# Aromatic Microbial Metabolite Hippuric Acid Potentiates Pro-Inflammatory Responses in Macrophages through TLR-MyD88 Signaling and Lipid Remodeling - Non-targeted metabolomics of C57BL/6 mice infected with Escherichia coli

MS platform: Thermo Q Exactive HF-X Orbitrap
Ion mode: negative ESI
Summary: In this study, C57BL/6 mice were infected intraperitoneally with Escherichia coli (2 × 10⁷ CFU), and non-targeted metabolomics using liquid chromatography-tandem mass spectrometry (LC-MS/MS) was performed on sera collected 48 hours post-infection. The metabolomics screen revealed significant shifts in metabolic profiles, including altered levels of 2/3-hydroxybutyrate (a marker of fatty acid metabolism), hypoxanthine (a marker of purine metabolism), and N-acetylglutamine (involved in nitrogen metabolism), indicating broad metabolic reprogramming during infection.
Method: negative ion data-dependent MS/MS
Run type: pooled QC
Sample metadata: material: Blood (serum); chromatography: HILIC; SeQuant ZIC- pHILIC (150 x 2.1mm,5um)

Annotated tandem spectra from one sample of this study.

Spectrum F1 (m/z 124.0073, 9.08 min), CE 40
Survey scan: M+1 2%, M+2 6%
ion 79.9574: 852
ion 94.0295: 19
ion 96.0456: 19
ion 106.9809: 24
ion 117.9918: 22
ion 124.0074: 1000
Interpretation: C2H7NO3S, seen as [M-H]-; assigned to Taurine, NCCS(=O)(=O)O. Class: Organic sulfonic acids and derivatives. (p = 0.97).
Chance of each structure for C2H7NO3S [M-H]-: Taurine, NCCS(=O)(=O)O (0.97) | not listed (0.03)

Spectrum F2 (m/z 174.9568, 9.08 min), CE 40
ion 59.0137: 49
ion 71.0139: 56
ion 78.9591: 436 <O3P- (CH5O3P lost)>
ion 80.9170: 39
ion 87.0088: 133
ion 115.0037: 169
ion 156.9462: 1000 <CH3O5P2- (H2O lost)>
ion 174.9569: 222 <CH5O6P2- (precursor)>
Interpretation: CH5O6P2-; most likely CH6O6P2 as [M-H]-. No structure assigned. Class: Organic phosphonic acids and derivatives. (p = 0.94).
Chance of each structure for CH6O6P2 [M-H]-: Medronic acid, O=P(O)(O)CP(=O)(O)O (0.40) | [hydroxy(hydroxymethyl)phosphoryl]phosphonic acid, O=P(O)(O)P(=O)(O)CO (0.04) | not listed (0.56)

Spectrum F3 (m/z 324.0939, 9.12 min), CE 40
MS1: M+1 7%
ion 87.0088: 707 <C3H3O3->
ion 88.0401: 23
ion 114.0560: 138 <C5H8NO2->
ion 116.0354: 1000 <C4H6NO3->
ion 186.0412: 250 <C7H8NO5->
ion 236.0788: 59
ion 324.0927: 80 <C11H18NO10- (precursor)>
Interpretation: C11H19NO10, seen as [M-H]-. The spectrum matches N-Glycolylneuraminic acid, O=C(CO)NC1C(O)CC(O)(C(=O)O)OC1C(O)C(O)CO (MSI level 2). Compound class: Organic oxygen compounds > Organooxygen compounds.

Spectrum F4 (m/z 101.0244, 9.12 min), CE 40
ion 59.0135: 880 <C2H3O2- (C2H2O lost)>
ion 73.0294: 1000 <C3H5O2- (CO lost)>
ion 84.0453: 364
ion 101.0242: 430 <C4H5O3- (precursor)>
Interpretation: Composition C4H5O3-; not identified further. (p = 0.99)

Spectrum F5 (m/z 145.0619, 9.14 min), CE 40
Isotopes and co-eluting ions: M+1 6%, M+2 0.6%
ion 109.0409: 893 <C5H5N2O- (2 H2O lost)>
ion 114.9991: 402
ion 120.9752: 484
ion 127.0514: 1000 <C5H7N2O2- (H2O lost)>
ion 128.0355: 419 <C5H6NO3- (NH3 lost)>
ion 145.0618: 745 <C5H9N2O3- (precursor)>
Interpretation: C5H9N2O3-; most likely C5H10N2O3 as [M-H]-. No structure assigned. (p = 0.94).
Chance of each structure for C5H10N2O3 [M-H]-: Glutamine, NC(=O)CCC(N)C(=O)O (0.42) | Ala-gly, CC(N)C(=O)NCC(=O)O (0.14) | not listed (0.44)

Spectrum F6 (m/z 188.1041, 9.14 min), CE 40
ion 58.0296: 112 <C2H4NO->
ion 59.0137: 343 <C2H3O2->
ion 74.0246: 20
ion 99.9256: 53
ion 100.0403: 26
ion 100.0768: 221 <C5H10NO- (C2H4N2O2 lost)>
ion 102.0561: 949 <C4H8NO2- (C3H6N2O lost)>
ion 126.0561: 82 <C6H8NO2- (CH6N2O lost)>
ion 128.0354: 1000 <C5H6NO3- (C2H8N2 lost)>
ion 144.0667: 333 <C6H10NO3- (CH4N2 lost)>
ion 145.0983: 292 <C6H13N2O2- (HNCO lost)>
ion 146.0459: 126
ion 170.0462: 263
Interpretation: C7H14N3O3-; most likely C7H15N3O3 as [M-H]-. No structure assigned. Class: Carboxylic acids and derivatives. (p = 0.98)

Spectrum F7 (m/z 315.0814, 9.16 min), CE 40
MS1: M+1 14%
ion 62.8840: 28
ion 67.0618: 25
ion 100.0399: 35
ion 102.0560: 290 <C4H8NO2->
ion 103.0529: 59
ion 103.0600: 38
ion 116.9285: 56
ion 124.0076: 56
ion 128.0354: 308 <C5H6NO3->
ion 129.0322: 60 <C7H6NaO->
ion 145.0619: 44 <C5H9N2O3->
ion 146.0459: 1000 <C5H8NO4->
ion 147.0436: 152 <C7H8NaO2->
ion 147.0666: 36
ion 168.0284: 356 <C5H7NNaO4->
ion 169.0277: 61
ion 254.0662: 29
ion 281.0468: 36
ion 315.0833: 192 <C10H16N2NaO8- (precursor)>
Interpretation: Composition C10H16N2NaO8-; not identified further. Class: Carboxylic acids and derivatives. Another ion of the same compound would help confirm this. (p = 0.92)

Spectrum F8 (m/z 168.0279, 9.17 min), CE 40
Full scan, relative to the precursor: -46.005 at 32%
ion 62.9691: 34
ion 68.9960: 72 <CH2NaO2- (C4H5NO2 lost)>
ion 80.0162: 34
ion 81.9534: 302
ion 81.9617: 51
ion 100.0404: 705 <C4H6NO2- (CHNaO2 lost)>
ion 140.0334: 77 <C4H7NNaO3- (CO lost)>
ion 153.0071: 139
ion 168.0284: 1000 <C5H7NNaO4- (precursor)>
Interpretation: Composition C5H7NNaO4-; not identified further. Another ion of the same compound would help confirm this. (p = 0.98)

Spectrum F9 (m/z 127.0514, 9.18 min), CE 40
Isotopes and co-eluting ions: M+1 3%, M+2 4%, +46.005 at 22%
ion 53.9309: 38
ion 82.0302: 72 <C4H4NO- (CH3NO lost)>
ion 109.0410: 121 <C5H5N2O- (H2O lost)>
ion 127.0513: 1000 <C5H7N2O2- (precursor)>
Interpretation: C5H7N2O2-; most likely C5H8N2O2 as [M-H]-. No structure assigned. (p = 0.92).
Chance of each structure for C5H8N2O2 [M-H]-: Pyroglutamic acid amide, NC(=O)C1CCC(=O)N1 (0.41) | 2-hydroxy-5-methyl-2,3-dihydro-1H-pyrimidin-4-one, CC1=CNC(O)NC1=O (0.12) | 5-hydroxy-1,3,4,5-tetrahydro-1,3-diazepin-2-one, O=C1NC=CC(O)CN1 (0.03) | not listed (0.44)

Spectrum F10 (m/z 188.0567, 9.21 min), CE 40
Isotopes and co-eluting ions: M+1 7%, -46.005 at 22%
ion 58.0297: 83 <C2H4NO->
ion 59.0137: 345 <C2H3O2->
ion 99.9259: 151
ion 100.0401: 40
ion 100.0767: 249 <C5H10NO- (C2O4 lost)>
ion 100.9335: 30
ion 102.0561: 1000 <C4H8NO2- (C3H2O3 lost)>
ion 115.9206: 45
ion 126.0562: 86 <C6H8NO2- (CH2O3 lost)>
ion 128.0355: 807 <C5H6NO3- (C2H4O2 lost)>
ion 134.0114: 31
ion 143.9158: 31
ion 144.0668: 248 <C6H10NO3- (CO2 lost)>
ion 145.0983: 940
ion 146.0465: 95 <C5H8NO4- (C2H2O lost)>
ion 170.0461: 254 <C7H8NO4- (H2O lost)>
ion 171.0773: 32
ion 188.0565: 323 <C7H10NO5- (precursor)>
Interpretation: Composition C7H10NO5-; not identified further. Class: Carboxylic acids and derivatives. (p = 1.00)

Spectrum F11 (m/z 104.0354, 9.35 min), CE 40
ion 60.0089: 345 <CH2NO2- (C2H4O lost)>
ion 72.0091: 526 <C2H2NO2- (CH4O lost)>
ion 74.0249: 1000 <C2H4NO2- (CH2O lost)>
ion 104.0353: 462 <C3H6NO3- (precursor)>
Interpretation: Composition C3H6NO3-; not identified further. (p = 1.00)

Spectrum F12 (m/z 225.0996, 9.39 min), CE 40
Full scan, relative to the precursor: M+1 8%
ion 58.0298: 34
ion 62.9641: 66
ion 67.0298: 32
ion 78.9590: 34
ion 81.0457: 54 <C4H5N2->
ion 87.0568: 21
ion 88.0406: 96 <C3H6NO2->
ion 93.0458: 58 <C5H5N2->
ion 110.0724: 1000 <C5H8N3->
ion 115.0443: 21
ion 127.0513: 58 <C5H7N2O2- (C4H6N2O lost)>
ion 137.0356: 70 <C6H5N2O2- (C3H8N2O lost)>
ion 154.0623: 850 <C6H8N3O2- (C3H5NO lost)>
ion 160.8932: 25
ion 163.0993: 79 <C8H11N4- (CH2O3 lost)>
ion 181.1095: 57 <C8H13N4O- (CO2 lost)>
ion 206.9104: 168
ion 225.0995: 660 <C9H13N4O3- (precursor)>
Interpretation: C9H13N4O3-; most likely C9H14N4O3 as [M-H]-. No structure assigned. Class: Carboxylic acids and derivatives. (p = 0.96).
Chance of each structure for C9H14N4O3 [M-H]-: Alanylhistidine, CC(N)C(=O)NC(Cc1cnc[nH]1)C(=O)O (0.42) | Carnosine, NCCC(=O)NC(Cc1cnc[nH]1)C(=O)O (0.34) | not listed (0.24)

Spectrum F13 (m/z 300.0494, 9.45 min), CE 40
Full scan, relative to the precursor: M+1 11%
ion 78.9591: 1000 <O3P->
ion 96.9699: 115 <H2O4P->
ion 300.0493: 325 <C8H15NO9P- (precursor)>
Interpretation: C8H15NO9P-; most likely C8H16NO9P as [M-H]-. No structure assigned. Class: Organooxygen compounds. (p = 0.99).
Chance of each structure for C8H16NO9P [M-H]-: N-Acetyl-glucosamine 1-phosphate, CC(=O)NC1C(OP(=O)(O)O)OC(CO)C(O)C1O (0.28) | N-Acetyl-D-Glucosamine 6-Phosphate, CC(=O)NC1C(O)OC(COP(=O)(O)O)C(O)C1O (0.05) | not listed (0.67)

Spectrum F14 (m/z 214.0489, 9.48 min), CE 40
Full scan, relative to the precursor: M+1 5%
ion 78.9591: 1000 <O3P->
ion 96.9699: 21
ion 114.9343: 24
ion 116.9284: 20
ion 132.0303: 63
ion 140.0119: 704 <C2H7NO4P- (C3H6O2 lost)>
ion 152.9958: 188 <C3H6O5P- (C2H7NO lost)>
ion 181.9008: 38
ion 197.8569: 55
ion 214.0492: 783 <C5H13NO6P- (precursor)>
Interpretation: Composition C5H13NO6P-; not identified further. Class: Glycerophospholipids. (p = 1.00)

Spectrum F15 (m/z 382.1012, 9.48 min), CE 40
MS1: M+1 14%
ion 53.0639: 41
ion 71.0139: 71 <C3H3O2->
ion 78.9588: 66
ion 115.0037: 174 <C4H3O4- (*C(CC(=O)O)C(=O)O)>
ion 134.0474: 1000 <C5H4N5- deprotonated adenine>
ion 162.0786: 120 <C7H8N5->
ion 171.0065: 47
ion 206.0686: 391 <C8H8N5O2->
ion 250.0602: 45
ion 266.0905: 84
ion 382.1015: 418 <C14H16N5O8- (precursor)>
Interpretation: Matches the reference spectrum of S-N6-succinyladenosine. Formula C14H17N5O8, ion [M-H]-, structure O=C(O)CC(Nc1ncnc2c1ncn2C1OC(CO)C(O)C1O)C(=O)O. (Purine nucleosides)

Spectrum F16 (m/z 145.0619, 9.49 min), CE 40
ion 74.0245: 167 <C2H4NO2- glycinate>
ion 84.0454: 225 <C4H6NO- (CH3NO2 lost)>
ion 100.9259: 399
ion 101.0719: 113 <C4H9N2O- (CO2 lost)>
ion 109.0405: 338 <C5H5N2O- (2 H2O lost)>
ion 110.9312: 99
ion 125.0353: 206
ion 127.0513: 1000 <C5H7N2O2- (H2O lost)>
ion 128.0353: 501 <C5H6NO3- (NH3 lost)>
ion 145.0620: 899 <C5H9N2O3- (precursor)>
Interpretation: Glutamine, C5H10N2O3, [M-H]-, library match (level 2). SMILES NC(=O)CCC(N)C(=O)O Stereochemistry is not determined. Belongs to Carboxylic acids and derivatives.

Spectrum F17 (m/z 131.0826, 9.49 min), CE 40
ion 69.0348: 159 <C4H5O- (CH6N2O lost)>
ion 79.0007: 87
ion 87.0451: 1000 <C4H7O2- (CH4N2 lost)>
ion 88.0402: 98 <C3H6NO2- (C2H5N lost)>
ion 108.0483: 91
ion 113.0243: 106
ion 131.0828: 894 <C5H11N2O2- (precursor)>
Interpretation: Composition C5H11N2O2-; not identified further. May be an in-source fragment. (p = 0.97)

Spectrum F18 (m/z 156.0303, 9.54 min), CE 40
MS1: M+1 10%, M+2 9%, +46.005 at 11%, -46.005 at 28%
ion 66.8922: 150
ion 76.0031: 135 <CH2NO3- (C5H4O lost)>
ion 77.9126: 140
ion 78.9592: 169
ion 84.0093: 1000 <C3H2NO2- (C3H4O2 lost)>
ion 98.0244: 221 <C4H4NO2- (C2H2O2 lost)>
ion 98.9300: 136
ion 112.0406: 881 <C5H6NO2- (CO2 lost)>
ion 156.0302: 357 <C6H6NO4- (precursor)>
Interpretation: Composition C6H6NO4-; not identified further. (p = 1.00)

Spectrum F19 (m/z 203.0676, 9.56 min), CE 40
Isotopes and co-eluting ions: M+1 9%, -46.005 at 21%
ion 72.9752: 91
ion 74.0248: 636 <C2H4NO2->
ion 82.0297: 152 <C4H4NO->
ion 84.0452: 60 <C4H6NO->
ion 85.0408: 80 <C3H5N2O->
ion 98.0610: 57 <C5H8NO->
ion 99.9259: 118
ion 114.9492: 86
ion 116.9283: 279
ion 127.1125: 106
ion 128.0354: 1000 <C5H6NO3- (C2H5NO2 lost)>
ion 141.0672: 684 <C6H9N2O2- (CH2O3 lost)>
ion 159.8896: 53
ion 167.0467: 73 <C7H7N2O3- (2 H2O lost)>
ion 184.8533: 62
ion 185.0568: 593 <C7H9N2O4- (H2O lost)>
Interpretation: Composition C7H11N2O5-; not identified further. Another ion of the same compound would help confirm this. (p = 0.97)

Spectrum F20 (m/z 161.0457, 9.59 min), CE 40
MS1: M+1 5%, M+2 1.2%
ion 57.0345: 60 <C3H5O->
ion 59.0137: 235 <C2H3O2->
ion 71.0139: 27
ion 78.9589: 25
ion 83.0141: 22
ion 85.0296: 84 <C4H5O2- (C2H4O3 lost)>
ion 99.0451: 431 <C5H7O2- (CH2O3 lost)>
ion 101.0245: 1000 <C4H5O3- (C2H4O2 lost)>
ion 117.0559: 20
ion 131.0353: 38
ion 143.0353: 160 <C6H7O4- (H2O lost)>
ion 161.0458: 170 <C6H9O5- (precursor)>
Interpretation: Composition C6H9O5-; not identified further. (p = 1.00)

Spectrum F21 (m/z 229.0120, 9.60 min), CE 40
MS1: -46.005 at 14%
ion 78.9591: 1000 <O3P->
ion 96.9696: 192 <H2O4P->
ion 113.0723: 25
ion 116.9285: 57
ion 138.9804: 88 <C2H4O5P- (C3H6O3 lost)>
ion 211.0018: 188 <C5H8O7P- (H2O lost)>
ion 229.0128: 114 <C5H10O8P- (precursor)>
Interpretation: Composition C5H10O8P-; not identified further. (p = 1.00)

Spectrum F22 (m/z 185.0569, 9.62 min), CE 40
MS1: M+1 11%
ion 62.0503: 29
ion 70.0298: 40 <C3H4NO->
ion 82.0298: 221 <C4H4NO->
ion 84.0457: 76 <C4H6NO->
ion 85.0408: 178 <C3H5N2O->
ion 98.0615: 35
ion 111.0567: 41 <C5H7N2O- (C2H2O3 lost)>
ion 112.0287: 52
ion 112.0401: 39
ion 113.0358: 80 <C4H5N2O2- (C3H4O2 lost)>
ion 113.0724: 122 <C5H9N2O- (C2O3 lost)>
ion 137.0904: 37
ion 141.0672: 1000 <C6H9N2O2- (CO2 lost)>
ion 141.0929: 78
ion 185.0573: 385 <C7H9N2O4- (precursor)>
Interpretation: Composition C7H9N2O4-; not identified further. Class: Carboxylic acids and derivatives. (p = 1.00)

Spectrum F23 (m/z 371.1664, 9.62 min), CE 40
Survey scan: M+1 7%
ion 71.0196: 25
ion 111.1057: 26
ion 131.0827: 1000 <C5H11N2O2->
ion 174.0885: 370 <C6H12N3O3->
ion 230.9843: 28
ion 328.1643: 30
ion 357.2496: 25
Interpretation: Composition C12H24N6NaO6-; not identified further. Another ion of the same compound would help confirm this. (p = 0.97)

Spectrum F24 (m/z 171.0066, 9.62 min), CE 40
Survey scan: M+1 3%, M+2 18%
ion 78.9591: 1000 <O3P- (C3H8O3 lost)>
ion 96.9697: 63 <H2O4P- (C3H6O2 lost)>
ion 171.0072: 152 <C3H8O6P- (precursor)>
Interpretation: C3H8O6P-; most likely C3H9O6P as [M-H]-. No structure assigned. (p = 0.96).
Chance of each structure for C3H9O6P [M-H]-: Glycerol 3-phosphate, O=P(O)(O)OCC(O)CO (0.27) | Glycerol 2-phosphate, O=P(O)(O)OC(CO)CO (0.23) | not listed (0.50)

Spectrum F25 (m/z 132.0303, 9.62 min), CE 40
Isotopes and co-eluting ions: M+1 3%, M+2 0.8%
ion 71.0135: 148 <C3H3O2- (CH3NO2 lost)>
ion 88.0405: 1000 <C3H6NO2- (CO2 lost)>
ion 115.0037: 206 <C4H3O4- (NH3 lost)>
ion 132.0303: 292 <C4H6NO4- (precursor)>
Interpretation: C4H7NO4, seen as [M-H]-; assigned to Aspartic acid, NC(CC(=O)O)C(=O)O. Class: Carboxylic acids and derivatives. (p = 0.97).
Chance of each structure for C4H7NO4 [M-H]-: Aspartic acid, NC(CC(=O)O)C(=O)O (0.97) | not listed (0.03)
